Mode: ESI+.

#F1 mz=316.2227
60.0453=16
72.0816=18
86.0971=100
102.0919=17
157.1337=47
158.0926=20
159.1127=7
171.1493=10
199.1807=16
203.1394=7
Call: Fragment formulas: 158.0926 C6H12N3O2+, 157.1337 C8H17N2O+, 86.0971 C5H12N+, 72.0816 C4H10N+. Ion C15H30N3O4+, likely [M+H]+ of C15H29N3O4; structure open. RT = 452 s

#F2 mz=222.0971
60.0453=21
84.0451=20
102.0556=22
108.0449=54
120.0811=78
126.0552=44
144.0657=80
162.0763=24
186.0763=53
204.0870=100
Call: Fragment formulas: 204.0870 C8H14NO5+, 144.0657 C6H10NO3+, 108.0449 C6H6NO+. Ion C8H16NO6+, likely [M+H]+ of C8H15NO6; structure open. RT = 453 s

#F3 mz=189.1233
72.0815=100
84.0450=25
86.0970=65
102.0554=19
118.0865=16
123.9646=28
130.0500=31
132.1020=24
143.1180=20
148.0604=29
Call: Ion C8H17N2O3+, likely [M+H]+ of C8H16N2O3; structure open. RT = 452 s

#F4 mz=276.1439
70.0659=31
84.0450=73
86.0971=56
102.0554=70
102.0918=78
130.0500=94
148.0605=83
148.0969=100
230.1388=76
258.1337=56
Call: Fragment formulas: 148.0969 C6H14NO3+, 130.0500 C5H8NO3+. Ion formula C12H22NO6+; adduct and structure open. Class: Carboxylic acids and derivatives. RT = 450 s

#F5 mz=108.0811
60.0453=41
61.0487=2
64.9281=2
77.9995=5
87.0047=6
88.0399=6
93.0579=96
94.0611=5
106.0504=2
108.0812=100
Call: Ion C7H10N+, likely [M+H]+ of C7H9N; structure open. RT = 450 s.
Chance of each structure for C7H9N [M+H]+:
  N-Methylaniline, CNc1ccccc1, p=12%
  4-ethylpyridine, CCc1ccncc1, p=6%
  o-Toluidine, Cc1ccccc1N, p=6%
  3-ethylpyridine, CCc1cccnc1, p=5%
  something else, p=71%

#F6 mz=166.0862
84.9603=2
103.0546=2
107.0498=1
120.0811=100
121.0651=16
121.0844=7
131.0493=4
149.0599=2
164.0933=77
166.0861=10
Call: Fragment formulas: 121.0651 C8H9O+, 120.0811 C8H10N+. Ion formula C9H12NO2+; adduct and structure open. May be an in-source fragment. RT = 454 s

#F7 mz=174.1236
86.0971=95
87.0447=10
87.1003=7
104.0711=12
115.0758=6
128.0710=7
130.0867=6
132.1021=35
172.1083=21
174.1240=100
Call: Peaks explained: 132.1021 C6H14NO2+, 86.0971 C5H12N+. Ion C7H16N3O2+, likely [M+H]+ of C7H15N3O2; structure open. Class: Carboxylic acids and derivatives. RT = 454 s.
Chance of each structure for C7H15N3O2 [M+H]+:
  N-amidino-leucine, CC(C)CC(NC(=N)N)C(=O)O, p=15%
  N-amidino-isoleucine, CCC(C)C(NC(=N)N)C(=O)O, p=6%
  CN=C(NC)NCCCC(=O)O (in silico), p=5%
  CC(C)C(C(=O)O)N(C)C(=N)N (in silico), p=4%
  something else, p=70%

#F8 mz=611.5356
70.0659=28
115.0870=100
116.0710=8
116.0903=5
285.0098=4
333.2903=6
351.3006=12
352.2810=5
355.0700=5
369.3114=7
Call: Ion C36H71N2O5+, likely [M+H]+ of C36H70N2O5; structure open. Class: Carboxylic acids and derivatives. RT = 448 s.
Chance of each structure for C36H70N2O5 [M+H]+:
  CCCCCCCCCCCCCC(CC(=O)NC(CCCN)C(=O)O)OC(=O)CCCCCCCCCCCC(C)C (in silico), p=8%
  CC(C)CCCCCCCCCCCC(=O)OC(CCCCCCCCCCC(C)C)CC(=O)NC(CCCN)C(=O)O (in silico), p=3%
  something else, p=89%

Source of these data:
Sample origin: Streptomyces nojiriensis
Instrument: Q Exactive HF
Sample: genome: CP071139; strain: JCM 3382; material: culture extract; genotype: wild type
Study: LC-MS/MS analaysis of Streptomyces nojiriensis JCM 3382 for secondary metabolite screening
MassIVE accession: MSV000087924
